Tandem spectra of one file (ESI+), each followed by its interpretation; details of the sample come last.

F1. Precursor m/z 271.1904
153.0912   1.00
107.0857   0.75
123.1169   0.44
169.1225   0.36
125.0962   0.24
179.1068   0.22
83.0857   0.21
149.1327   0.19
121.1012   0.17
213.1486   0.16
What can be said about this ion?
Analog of 11-Hydroxydrim-7-en-6-one (CC1=CC(=O)C2C(C)(C)CCCC2(C)C1CO); mass difference +34.0055, +H2O2. That gives C15H26O4 ([M+H]+). The formula is firmer than the structure. Retention time: 4.6 min.
Annotated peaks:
- m/z 107.0857 C8H11+
- m/z 121.1012 C9H13+
- m/z 123.1169 C9H15+
- m/z 149.1327 C11H17+
- m/z 153.0912 C9H13O2+
- m/z 169.1225 C10H17O2+
- m/z 213.1486 C12H21O3+ loss of C3H6O

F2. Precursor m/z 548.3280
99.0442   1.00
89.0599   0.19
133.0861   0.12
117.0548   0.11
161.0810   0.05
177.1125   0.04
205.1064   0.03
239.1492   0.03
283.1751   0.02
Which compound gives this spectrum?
C23H50NO13+; most likely C23H46O13 as [M+NH4]+. No structure assigned. Confidence 0.96. Retention time: 4.6 min.
Candidates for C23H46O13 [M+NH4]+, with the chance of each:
- 0.13 O=C(O)CCOCCOCCOCCOCCOCCOCCOCCOCCOCCOCCO
- 0.08 O=C(CCOCCOCCOCCOCCOCCOCCOCCOCCOCCO)OCCO (in silico)
- 0.79 other
Annotated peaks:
- m/z 89.0599 C4H9O2+
- m/z 99.0442 C5H7O2+
- m/z 117.0548 C5H9O3+
- m/z 133.0861 C6H13O3+
- m/z 161.0810 C7H13O4+

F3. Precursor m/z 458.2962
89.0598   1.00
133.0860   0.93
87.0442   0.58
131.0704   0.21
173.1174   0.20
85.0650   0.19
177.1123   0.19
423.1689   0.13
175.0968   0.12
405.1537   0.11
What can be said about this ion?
C20H44NO10+; most likely C20H40O10 as [M+NH4]+. No structure assigned. Confidence 0.95. Retention time: 5.3 min.
Annotated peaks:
- m/z 85.0650 C5H9O+
- m/z 87.0442 C4H7O2+
- m/z 89.0598 C4H9O2+
- m/z 131.0704 C6H11O3+
- m/z 133.0860 C6H13O3+
- m/z 173.1174 C9H17O3+
- m/z 175.0968 C8H15O4+
- m/z 177.1123 C8H17O4+

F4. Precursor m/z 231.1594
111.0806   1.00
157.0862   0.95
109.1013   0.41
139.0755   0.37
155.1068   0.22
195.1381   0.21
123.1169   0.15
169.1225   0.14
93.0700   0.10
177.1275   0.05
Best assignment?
C12H23O4+; most likely C12H22O4 as [M+H]+. No structure assigned. Confidence 1.00. Retention time: 4.2 min.
Annotated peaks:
- m/z 93.0700 C7H9+
- m/z 109.1013 C8H13+
- m/z 111.0806 C7H11O+
- m/z 123.1169 C9H15+
- m/z 155.1068 C9H15O2+ loss of C3H8O2
- m/z 157.0862 C8H13O3+ loss of C4H10O
- m/z 169.1225 C10H17O2+ loss of C2H6O2
- m/z 177.1275 C12H17O+ loss of 3 H2O
- m/z 195.1381 C12H19O2+ loss of 2 H2O

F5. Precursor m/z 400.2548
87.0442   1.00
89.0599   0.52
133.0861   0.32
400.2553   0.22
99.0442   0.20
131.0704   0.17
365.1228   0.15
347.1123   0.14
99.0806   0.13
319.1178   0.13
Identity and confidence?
C17H38NO9+; most likely C17H34O9 as [M+NH4]+. No structure assigned. Confidence 0.92. Retention time: 4.7 min.
Annotated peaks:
- m/z 87.0442 C4H7O2+
- m/z 89.0599 C4H9O2+
- m/z 99.0442 C5H7O2+
- m/z 99.0806 C6H11O+
- m/z 131.0704 C6H11O3+
- m/z 133.0861 C6H13O3+
- m/z 400.2553 C17H38NO9+ (precursor)

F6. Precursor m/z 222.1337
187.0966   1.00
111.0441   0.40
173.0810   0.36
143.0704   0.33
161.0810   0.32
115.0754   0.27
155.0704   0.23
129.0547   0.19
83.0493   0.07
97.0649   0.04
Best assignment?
Composition C9H20NO5+; not identified further. Confidence 1.00. Retention time: 4.4 min.
Annotated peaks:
- m/z 83.0493 C5H7O+
- m/z 97.0649 C6H9O+
- m/z 111.0441 C6H7O2+
- m/z 115.0754 C6H11O2+
- m/z 129.0547 C6H9O3+ loss of C3H11NO2
- m/z 143.0704 C7H11O3+ loss of C2H9NO2
- m/z 155.0704 C8H11O3+ loss of CH9NO2
- m/z 161.0810 C7H13O4+ loss of C2H7NO
- m/z 173.0810 C8H13O4+ loss of CH7NO
- m/z 187.0966 C9H15O4+ loss of H2O + NH3

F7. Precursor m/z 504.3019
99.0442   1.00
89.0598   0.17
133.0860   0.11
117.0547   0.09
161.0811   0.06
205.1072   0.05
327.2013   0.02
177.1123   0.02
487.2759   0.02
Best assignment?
C21H46NO12+; most likely C21H42O12 as [M+NH4]+. No structure assigned. Class: Carboxylic acids and derivatives. Confidence 0.94. Retention time: 4.4 min.
Candidates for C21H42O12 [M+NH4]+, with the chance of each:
- 0.26 O=C(O)CCOCCOCCOCCOCCOCCOCCOCCOCCOCCO
- 0.07 O=C(CCOCCOCCOCCOCCOCCOCCOCCOCCO)OCCO (in silico)
- 0.67 other
Annotated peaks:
- m/z 89.0598 C4H9O2+
- m/z 99.0442 C5H7O2+
- m/z 117.0547 C5H9O3+
- m/z 133.0860 C6H13O3+
- m/z 161.0811 C7H13O4+
- m/z 205.1072 C9H17O5+

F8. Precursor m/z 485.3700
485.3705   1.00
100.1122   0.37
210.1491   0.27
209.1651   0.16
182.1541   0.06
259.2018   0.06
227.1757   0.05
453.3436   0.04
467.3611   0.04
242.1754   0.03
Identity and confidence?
C25H49N4O5+; most likely C25H48N4O5 as [M+H]+. No structure assigned. Class: Carboxylic acids and derivatives. Confidence 0.99. Retention time: 4.6 min.
Annotated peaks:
- m/z 100.1122 C6H14N+
- m/z 182.1541 C11H20NO+
- m/z 209.1651 C12H21N2O+
- m/z 210.1491 C12H20NO2+
- m/z 227.1757 C12H23N2O2+
- m/z 242.1754 C13H24NO3+
- m/z 259.2018 C13H27N2O3+
- m/z 453.3436 C24H45N4O4+ loss of CH4O
- m/z 467.3611 C25H47N4O4+ loss of H2O
- m/z 485.3705 C25H49N4O5+ (precursor)

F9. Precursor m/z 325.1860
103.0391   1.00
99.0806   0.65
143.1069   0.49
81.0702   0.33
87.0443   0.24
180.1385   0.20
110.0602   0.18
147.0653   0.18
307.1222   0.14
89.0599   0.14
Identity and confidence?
C14H29O8+; most likely C14H28O8 as [M+H]+. No structure assigned. Class: Carboxylic acids and derivatives. Confidence 0.93. Retention time: 4.4 min.
Annotated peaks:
- m/z 81.0702 C6H9+
- m/z 87.0443 C4H7O2+
- m/z 89.0599 C4H9O2+
- m/z 99.0806 C6H11O+
- m/z 103.0391 C4H7O3+
- m/z 143.1069 C8H15O2+
- m/z 147.0653 C6H11O4+

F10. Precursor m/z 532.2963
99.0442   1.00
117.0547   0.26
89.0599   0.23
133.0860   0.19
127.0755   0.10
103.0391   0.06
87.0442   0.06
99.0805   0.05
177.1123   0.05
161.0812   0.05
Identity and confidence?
C22H46NO13+; most likely C22H42O13 as [M+NH4]+. No structure assigned. Class: Carboxylic acids and derivatives. Confidence 0.92. Retention time: 5.2 min.
Candidates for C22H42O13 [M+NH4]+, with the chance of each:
- 0.38 O=C(O)CCOCCOCCOCCOCCOCCOCCOCCOCCOCCC(=O)O
- 0.62 other
Annotated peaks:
- m/z 87.0442 C4H7O2+
- m/z 89.0599 C4H9O2+
- m/z 99.0442 C5H7O2+
- m/z 99.0805 C6H11O+
- m/z 103.0391 C4H7O3+
- m/z 117.0547 C5H9O3+
- m/z 127.0755 C7H11O2+
- m/z 133.0860 C6H13O3+
- m/z 161.0812 C7H13O4+
- m/z 177.1123 C8H17O4+

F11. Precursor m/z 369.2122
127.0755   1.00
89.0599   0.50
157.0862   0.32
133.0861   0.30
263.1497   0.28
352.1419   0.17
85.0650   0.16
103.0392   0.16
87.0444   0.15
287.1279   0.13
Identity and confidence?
C16H33O9+; most likely C16H32O9 as [M+H]+. No structure assigned. Confidence 0.94. Retention time: 4.3 min.
Annotated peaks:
- m/z 85.0650 C5H9O+
- m/z 87.0444 C4H7O2+
- m/z 89.0599 C4H9O2+
- m/z 103.0392 C4H7O3+
- m/z 127.0755 C7H11O2+
- m/z 133.0861 C6H13O3+
- m/z 157.0862 C8H13O3+
- m/z 263.1497 C12H23O6+

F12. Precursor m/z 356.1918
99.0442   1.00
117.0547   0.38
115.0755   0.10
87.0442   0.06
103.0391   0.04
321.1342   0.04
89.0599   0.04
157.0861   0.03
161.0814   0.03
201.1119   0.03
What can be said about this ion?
C14H30NO9+; most likely C14H26O9 as [M+NH4]+. No structure assigned. Confidence 0.92. Retention time: 4.3 min.
Candidates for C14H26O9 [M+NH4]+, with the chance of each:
- 0.46 O=C(O)CCOCCOCCOCCOCCOCCC(=O)O
- 0.54 other
Annotated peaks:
- m/z 87.0442 C4H7O2+
- m/z 99.0442 C5H7O2+
- m/z 115.0755 C6H11O2+
- m/z 117.0547 C5H9O3+

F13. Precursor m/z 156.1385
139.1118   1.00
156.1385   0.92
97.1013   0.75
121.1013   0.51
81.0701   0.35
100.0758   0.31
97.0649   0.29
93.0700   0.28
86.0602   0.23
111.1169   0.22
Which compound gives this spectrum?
Composition C9H18NO+; not identified further. Confidence 1.00. Retention time: 4.3 min.
Annotated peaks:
- m/z 81.0701 C6H9+ loss of C3H9NO
- m/z 86.0602 C4H8NO+ loss of C5H10
- m/z 93.0700 C7H9+ loss of C2H9NO
- m/z 97.0649 C6H9O+ loss of C3H9N
- m/z 97.1013 C7H13+ loss of C2H5NO
- m/z 100.0758 C5H10NO+ loss of C4H8
- m/z 111.1169 C8H15+ loss of CH3NO
- m/z 121.1013 C9H13+ loss of H2O + NH3
- m/z 139.1118 C9H15O+ loss of NH3
- m/z 156.1385 C9H18NO+ (precursor)

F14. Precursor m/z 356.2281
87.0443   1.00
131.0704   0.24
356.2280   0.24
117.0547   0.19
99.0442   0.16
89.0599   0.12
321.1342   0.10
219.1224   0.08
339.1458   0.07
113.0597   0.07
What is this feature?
C15H34NO8+; most likely C15H30O8 as [M+NH4]+. No structure assigned. Confidence 0.90. Retention time: 4.4 min.
Annotated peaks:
- m/z 87.0443 C4H7O2+
- m/z 89.0599 C4H9O2+
- m/z 99.0442 C5H7O2+
- m/z 113.0597 C6H9O2+
- m/z 117.0547 C5H9O3+
- m/z 131.0704 C6H11O3+
- m/z 356.2280 C15H34NO8+ (precursor)

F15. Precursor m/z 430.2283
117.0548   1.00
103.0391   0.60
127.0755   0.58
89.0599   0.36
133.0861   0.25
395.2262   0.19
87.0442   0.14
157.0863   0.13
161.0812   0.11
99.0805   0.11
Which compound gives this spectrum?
C17H36NO11+; most likely C17H32O11 as [M+NH4]+. No structure assigned. Class: Carboxylic acids and derivatives. Confidence 0.95. Retention time: 4.5 min.
Candidates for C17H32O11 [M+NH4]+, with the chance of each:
- 0.44 COC(=O)COCCOCCOCCOCCOCCOCCOCC(=O)O
- 0.56 other
Annotated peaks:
- m/z 87.0442 C4H7O2+
- m/z 89.0599 C4H9O2+
- m/z 99.0805 C6H11O+
- m/z 103.0391 C4H7O3+
- m/z 117.0548 C5H9O3+
- m/z 127.0755 C7H11O2+
- m/z 133.0861 C6H13O3+
- m/z 157.0863 C8H13O3+
- m/z 161.0812 C7H13O4+

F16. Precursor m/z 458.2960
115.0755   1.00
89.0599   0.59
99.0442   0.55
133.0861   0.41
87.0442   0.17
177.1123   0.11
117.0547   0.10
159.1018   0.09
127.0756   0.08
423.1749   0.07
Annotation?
C20H44NO10+; most likely C20H40O10 as [M+NH4]+. No structure assigned. Confidence 0.93. Retention time: 4.9 min.
Candidates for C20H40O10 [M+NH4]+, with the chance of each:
- 0.08 C=COCCOCCOCCOCCOCCOCCOCCOCCOCCO (in silico)
- 0.05 CCCOC(=O)CCOCCOCCOCCOCCOCCOCCOCCO (in silico)
- 0.87 other
Annotated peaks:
- m/z 87.0442 C4H7O2+
- m/z 89.0599 C4H9O2+
- m/z 99.0442 C5H7O2+
- m/z 115.0755 C6H11O2+
- m/z 117.0547 C5H9O3+
- m/z 127.0756 C7H11O2+
- m/z 133.0861 C6H13O3+
- m/z 159.1018 C8H15O3+
- m/z 177.1123 C8H17O4+

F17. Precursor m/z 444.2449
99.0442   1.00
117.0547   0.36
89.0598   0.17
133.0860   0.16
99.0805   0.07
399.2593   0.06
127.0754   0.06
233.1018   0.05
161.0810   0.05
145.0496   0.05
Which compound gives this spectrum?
C18H38NO11+; most likely C18H34O11 as [M+NH4]+. No structure assigned. Confidence 0.95. Retention time: 4.8 min.
Candidates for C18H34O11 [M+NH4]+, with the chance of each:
- 0.12 O=C(O)CCOCCOCCOCCOCCOCCOCCOCCC(=O)O
- 0.88 other
Annotated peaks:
- m/z 89.0598 C4H9O2+
- m/z 99.0442 C5H7O2+
- m/z 99.0805 C6H11O+
- m/z 117.0547 C5H9O3+
- m/z 127.0754 C7H11O2+
- m/z 133.0860 C6H13O3+
- m/z 145.0496 C6H9O4+
- m/z 161.0810 C7H13O4+
- m/z 233.1018 C10H17O6+

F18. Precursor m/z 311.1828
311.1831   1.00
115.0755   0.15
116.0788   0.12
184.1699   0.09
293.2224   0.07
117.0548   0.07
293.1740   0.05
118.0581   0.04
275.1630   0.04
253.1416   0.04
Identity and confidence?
Composition C15H28NaO5+; not identified further. This ion alone may not settle the call. Confidence 0.91. Retention time: 4.9 min.
Annotated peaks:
- m/z 115.0755 C6H11O2+
- m/z 117.0548 C5H9O3+
- m/z 253.1416 C12H22NaO4+ loss of C3H6O
- m/z 311.1831 C15H28NaO5+ (precursor)

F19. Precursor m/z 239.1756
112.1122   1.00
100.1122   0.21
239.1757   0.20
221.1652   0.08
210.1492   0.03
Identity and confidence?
C13H23N2O2+; most likely C13H22N2O2 as [M+H]+. No structure assigned. Confidence 0.87. Retention time: 4.4 min.
Annotated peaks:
- m/z 100.1122 C6H14N+
- m/z 112.1122 C7H14N+
- m/z 221.1652 C13H21N2O+ loss of H2O
- m/z 239.1757 C13H23N2O2+ (precursor)

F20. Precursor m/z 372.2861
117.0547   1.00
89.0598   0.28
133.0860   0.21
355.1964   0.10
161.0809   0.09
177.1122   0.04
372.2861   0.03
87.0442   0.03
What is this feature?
C19H38N3O4+; most likely C19H37N3O4 as [M+H]+. No structure assigned. Confidence 0.95. Retention time: 4.1 min.
Candidates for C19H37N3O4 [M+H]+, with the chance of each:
- 0.10 COC(=O)CCCCCNC(=O)CCCCCNC(=O)CCCCCN (in silico)
- 0.90 other
Annotated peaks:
- m/z 117.0547 C5H9O3+
- m/z 161.0809 C7H13O4+
- m/z 372.2861 C19H38N3O4+ (precursor)

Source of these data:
Source given for the study: environmental samples
Instrument: Q Exactive
Sample: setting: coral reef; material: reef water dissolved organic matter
Project: Moorea2021 Diel PearlJam Recharge
